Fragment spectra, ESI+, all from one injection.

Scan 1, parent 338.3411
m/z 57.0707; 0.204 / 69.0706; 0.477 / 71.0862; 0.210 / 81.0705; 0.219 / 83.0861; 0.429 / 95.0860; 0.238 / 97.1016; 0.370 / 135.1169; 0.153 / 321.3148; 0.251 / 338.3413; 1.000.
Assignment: The ion is C22H44NO+. May be an in-source fragment. (p = 1.00). RT 4.2 min.
Peak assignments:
338.3413: precursor
321.3148: C22H41O+
135.1169: C10H15+
97.1016: C7H13+
95.0860: C7H11+
83.0861: C6H11+
81.0705: C6H9+
71.0862: C5H11+
69.0706: C5H9+
57.0707: C4H9+

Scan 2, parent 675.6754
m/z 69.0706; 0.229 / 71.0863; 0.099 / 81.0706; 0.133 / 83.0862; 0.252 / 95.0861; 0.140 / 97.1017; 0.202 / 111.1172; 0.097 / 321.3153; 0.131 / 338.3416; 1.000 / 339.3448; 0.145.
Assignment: The ion is C44H87N2O2+. (p = 0.99). RT 4.3 min.
Peak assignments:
338.3416: C22H44NO+
321.3153: C22H41O+
111.1172: C8H15+
97.1017: C7H13+
95.0861: C7H11+
83.0862: C6H11+
81.0706: C6H9+
71.0863: C5H11+
69.0706: C5H9+

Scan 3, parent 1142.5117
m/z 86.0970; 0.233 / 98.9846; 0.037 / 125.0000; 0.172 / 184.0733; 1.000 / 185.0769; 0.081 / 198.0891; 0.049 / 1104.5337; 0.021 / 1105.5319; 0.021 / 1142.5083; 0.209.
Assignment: No annotation. RT 4.3 min.

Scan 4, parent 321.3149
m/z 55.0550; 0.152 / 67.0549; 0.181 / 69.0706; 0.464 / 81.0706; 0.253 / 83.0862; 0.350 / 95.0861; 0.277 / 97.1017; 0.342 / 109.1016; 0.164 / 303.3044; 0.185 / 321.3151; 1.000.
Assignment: The ion is C22H41O+. Likely class: Fatty Acyls. May be an in-source fragment. (p = 1.00). RT 4.3 min.
Peak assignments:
321.3151: precursor
303.3044: C22H39+
109.1016: C8H13+
97.1017: C7H13+
95.0861: C7H11+
83.0862: C6H11+
81.0706: C6H9+
69.0706: C5H9+
67.0549: C5H7+
55.0550: C4H7+

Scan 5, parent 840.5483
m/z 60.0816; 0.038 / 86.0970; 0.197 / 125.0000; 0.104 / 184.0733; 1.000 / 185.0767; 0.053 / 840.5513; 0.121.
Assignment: Level 4: C49H79NO8P+. RT 4.4 min.
Peak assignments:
840.5513: precursor
125.0000: C2H6O4P+
86.0970: C5H12N+

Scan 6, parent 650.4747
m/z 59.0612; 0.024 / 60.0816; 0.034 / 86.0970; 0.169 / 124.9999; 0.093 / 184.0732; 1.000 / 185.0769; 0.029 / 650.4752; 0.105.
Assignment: PC 26:0, C34H68NO8P, [M+H]+; phosphatidylcholine by its class-specific fragments. Only the total of carbons and double bonds is known. RT 4.4 min.
Peak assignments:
650.4752: precursor
124.9999: C2H6O4P+
86.0970: C5H12N+

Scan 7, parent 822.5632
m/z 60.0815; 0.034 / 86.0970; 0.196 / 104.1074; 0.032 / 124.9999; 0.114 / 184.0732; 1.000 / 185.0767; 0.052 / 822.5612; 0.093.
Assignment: Ion C46H81NO9P+, likely [M+H]+ of C46H80NO9P; structure open. (p = 0.91). RT 4.4 min.
Peak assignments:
822.5612: precursor
124.9999: C2H6O4P+
86.0970: C5H12N+

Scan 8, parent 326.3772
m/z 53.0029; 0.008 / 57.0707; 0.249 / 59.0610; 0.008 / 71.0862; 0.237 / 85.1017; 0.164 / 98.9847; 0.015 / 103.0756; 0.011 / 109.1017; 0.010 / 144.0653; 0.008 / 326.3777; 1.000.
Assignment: The ion is C22H48N+. (p = 0.99). RT 4.4 min.
Peak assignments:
326.3777: precursor
85.1017: C6H13+
71.0862: C5H11+
57.0707: C4H9+

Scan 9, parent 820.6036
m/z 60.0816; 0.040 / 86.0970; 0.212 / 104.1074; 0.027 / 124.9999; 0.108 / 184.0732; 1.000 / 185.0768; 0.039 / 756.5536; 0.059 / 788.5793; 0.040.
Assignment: Not annotated. RT 4.4 min.

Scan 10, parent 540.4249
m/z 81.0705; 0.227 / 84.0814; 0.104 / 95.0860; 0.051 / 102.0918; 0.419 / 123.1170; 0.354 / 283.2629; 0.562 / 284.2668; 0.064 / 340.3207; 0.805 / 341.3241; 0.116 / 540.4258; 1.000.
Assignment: Ion C31H58NO6+, likely [M+H]+ of C31H57NO6; structure open. (p = 0.94). RT 4.5 min.
Chance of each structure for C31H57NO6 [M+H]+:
CCCCCCCCCCCCCCCC(=O)OCCN1C(C)(C)CC(OC(=O)CCC(=O)O)CC1(C)C (in silico) 23%
something else 77%
Peak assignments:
540.4258: precursor
340.3207: C21H42NO2+
283.2629: C18H35O2+
123.1170: C9H15+
102.0918: C5H12NO+
95.0860: C7H11+
84.0814: C5H10N+
81.0705: C6H9+

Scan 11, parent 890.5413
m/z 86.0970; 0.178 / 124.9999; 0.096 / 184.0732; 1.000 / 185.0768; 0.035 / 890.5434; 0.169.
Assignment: No annotation. RT 4.6 min.

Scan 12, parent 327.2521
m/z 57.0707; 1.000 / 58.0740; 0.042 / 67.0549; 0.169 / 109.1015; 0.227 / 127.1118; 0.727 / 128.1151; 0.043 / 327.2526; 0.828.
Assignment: The ion is C19H35O4+. May be an in-source fragment. (p = 0.99). RT 4.6 min.
Peak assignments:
327.2526: precursor
127.1118: C8H15O+
109.1015: C8H13+
67.0549: C5H7+
57.0707: C4H9+

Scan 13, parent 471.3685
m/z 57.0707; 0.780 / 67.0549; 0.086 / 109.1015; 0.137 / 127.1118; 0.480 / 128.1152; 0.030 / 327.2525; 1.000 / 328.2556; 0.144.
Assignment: Tentative composition C27H51O6+. RT 4.7 min.
Peak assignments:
327.2525: C19H35O4+
127.1118: C8H15O+
109.1015: C8H13+
67.0549: C5H7+
57.0707: C4H9+

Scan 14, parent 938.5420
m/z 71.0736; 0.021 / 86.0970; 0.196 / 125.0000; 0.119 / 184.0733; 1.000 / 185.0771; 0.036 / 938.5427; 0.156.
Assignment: Unassigned. RT 4.7 min.

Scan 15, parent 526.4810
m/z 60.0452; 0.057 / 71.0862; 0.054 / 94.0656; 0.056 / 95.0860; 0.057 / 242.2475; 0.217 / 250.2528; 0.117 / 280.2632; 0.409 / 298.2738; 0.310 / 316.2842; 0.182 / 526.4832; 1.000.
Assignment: The ion is C32H64NO4+. (p = 0.95). RT 4.7 min.
Peak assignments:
526.4832: precursor
316.2842: C18H38NO3+
298.2738: C18H36NO2+
280.2632: C18H34NO+
250.2528: C17H32N+
242.2475: C15H32NO+
95.0860: C7H11+
94.0656: C6H8N+
71.0862: C5H11+
60.0452: C2H6NO+

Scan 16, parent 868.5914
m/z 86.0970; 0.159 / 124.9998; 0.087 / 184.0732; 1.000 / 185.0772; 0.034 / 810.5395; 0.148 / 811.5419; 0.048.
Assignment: No confident match or formula. RT 4.7 min.

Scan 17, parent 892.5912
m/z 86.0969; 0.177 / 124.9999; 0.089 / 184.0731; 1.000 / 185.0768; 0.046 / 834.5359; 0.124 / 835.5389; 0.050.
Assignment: No confident match or formula. RT 4.8 min.

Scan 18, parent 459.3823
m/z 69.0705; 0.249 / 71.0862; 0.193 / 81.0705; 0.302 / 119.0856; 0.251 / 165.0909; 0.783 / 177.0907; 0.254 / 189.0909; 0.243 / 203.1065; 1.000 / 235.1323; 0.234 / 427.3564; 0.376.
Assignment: The ion is C30H51O3+. (p = 0.99). RT 4.8 min.
Peak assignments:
427.3564: C29H47O2+
235.1323: C14H19O3+
203.1065: C13H15O2+
189.0909: C12H13O2+
177.0907: C11H13O2+
165.0909: C10H13O2+
119.0856: C9H11+
81.0705: C6H9+
71.0862: C5H11+
69.0705: C5H9+

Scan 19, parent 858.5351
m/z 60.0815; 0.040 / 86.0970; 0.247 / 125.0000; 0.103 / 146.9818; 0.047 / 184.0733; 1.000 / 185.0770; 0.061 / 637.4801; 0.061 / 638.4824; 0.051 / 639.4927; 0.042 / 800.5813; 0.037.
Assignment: Unknown. RT 4.8 min.

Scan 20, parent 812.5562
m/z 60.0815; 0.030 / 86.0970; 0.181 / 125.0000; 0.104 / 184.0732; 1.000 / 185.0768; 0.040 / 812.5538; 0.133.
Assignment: Unknown. RT 4.8 min.

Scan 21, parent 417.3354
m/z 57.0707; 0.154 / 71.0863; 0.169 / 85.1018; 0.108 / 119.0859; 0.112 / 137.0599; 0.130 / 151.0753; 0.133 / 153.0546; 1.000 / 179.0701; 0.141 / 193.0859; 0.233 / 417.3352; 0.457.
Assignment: The ion is C27H45O3+. (p = 1.00). RT 4.9 min.
Peak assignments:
417.3352: precursor
193.0859: C11H13O3+
179.0701: C10H11O3+
153.0546: C8H9O3+
151.0753: C9H11O2+
137.0599: C8H9O2+
119.0859: C9H11+
85.1018: C6H13+
71.0863: C5H11+
57.0707: C4H9+

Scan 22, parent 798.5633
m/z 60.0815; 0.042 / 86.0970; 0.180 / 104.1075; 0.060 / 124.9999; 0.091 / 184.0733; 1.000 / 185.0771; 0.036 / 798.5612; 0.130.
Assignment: Lipid PC 36:4;O (C44H80NO9P, [M+H]+); chains and positions are not fixed. (p = 0.97). RT 4.9 min.
Peak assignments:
798.5612: precursor
124.9999: C2H6O4P+
104.1075: C5H14NO+
86.0970: C5H12N+
60.0815: C3H10N+

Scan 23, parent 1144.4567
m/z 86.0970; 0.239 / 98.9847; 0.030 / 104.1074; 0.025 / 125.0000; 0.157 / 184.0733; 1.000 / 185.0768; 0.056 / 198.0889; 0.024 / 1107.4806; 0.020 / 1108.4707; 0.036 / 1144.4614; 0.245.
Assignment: Not annotated. RT 4.9 min.

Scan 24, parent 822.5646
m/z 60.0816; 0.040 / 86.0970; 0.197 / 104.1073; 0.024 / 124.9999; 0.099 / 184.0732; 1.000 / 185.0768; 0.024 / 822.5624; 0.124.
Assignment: Ion C46H81NO9P+, likely [M+H]+ of C46H80NO9P; structure open. (p = 0.91). RT 4.9 min.
Peak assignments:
822.5624: precursor
124.9999: C2H6O4P+
86.0970: C5H12N+
60.0816: C3H10N+

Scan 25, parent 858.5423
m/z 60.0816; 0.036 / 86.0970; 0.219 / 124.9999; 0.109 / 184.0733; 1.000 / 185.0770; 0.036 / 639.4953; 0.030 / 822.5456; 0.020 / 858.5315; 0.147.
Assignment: No annotation. RT 5.0 min.

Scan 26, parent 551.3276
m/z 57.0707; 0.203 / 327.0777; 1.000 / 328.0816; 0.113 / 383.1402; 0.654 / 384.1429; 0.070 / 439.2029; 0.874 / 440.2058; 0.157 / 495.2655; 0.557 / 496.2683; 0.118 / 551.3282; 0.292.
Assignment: The ion is C34H48O4P+. (p = 0.99). RT 5.0 min.
Peak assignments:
551.3282: precursor
495.2655: C30H40O4P+
439.2029: C26H32O4P+
383.1402: C22H24O4P+
327.0777: C18H16O4P+
57.0707: C4H9+

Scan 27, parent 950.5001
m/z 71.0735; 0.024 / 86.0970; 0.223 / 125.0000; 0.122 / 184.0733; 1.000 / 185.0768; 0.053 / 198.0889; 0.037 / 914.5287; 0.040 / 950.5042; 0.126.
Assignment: Unknown. RT 5.0 min.

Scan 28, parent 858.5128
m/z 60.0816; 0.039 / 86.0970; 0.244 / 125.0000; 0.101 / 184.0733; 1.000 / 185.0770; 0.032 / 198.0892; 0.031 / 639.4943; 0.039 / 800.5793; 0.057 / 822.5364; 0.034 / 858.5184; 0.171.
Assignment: No confident match or formula. RT 5.1 min.

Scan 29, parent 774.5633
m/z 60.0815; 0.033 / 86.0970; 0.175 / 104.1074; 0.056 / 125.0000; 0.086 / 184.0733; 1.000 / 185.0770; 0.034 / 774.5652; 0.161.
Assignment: The ion is C42H81NO9P+. (p = 0.95). RT 5.1 min.
Peak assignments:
774.5652: precursor
125.0000: C2H6O4P+
104.1074: C5H14NO+
86.0970: C5H12N+

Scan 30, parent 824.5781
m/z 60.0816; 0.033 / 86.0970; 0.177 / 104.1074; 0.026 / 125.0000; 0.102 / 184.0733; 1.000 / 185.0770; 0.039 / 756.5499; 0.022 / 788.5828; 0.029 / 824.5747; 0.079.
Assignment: Lipid PC 38:5;O (C46H82NO9P, [M+H]+); chains and positions are not fixed. (p = 0.94). RT 5.2 min.
Peak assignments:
824.5747: precursor
125.0000: C2H6O4P+
86.0970: C5H12N+

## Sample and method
Species: Homo sapiens
Study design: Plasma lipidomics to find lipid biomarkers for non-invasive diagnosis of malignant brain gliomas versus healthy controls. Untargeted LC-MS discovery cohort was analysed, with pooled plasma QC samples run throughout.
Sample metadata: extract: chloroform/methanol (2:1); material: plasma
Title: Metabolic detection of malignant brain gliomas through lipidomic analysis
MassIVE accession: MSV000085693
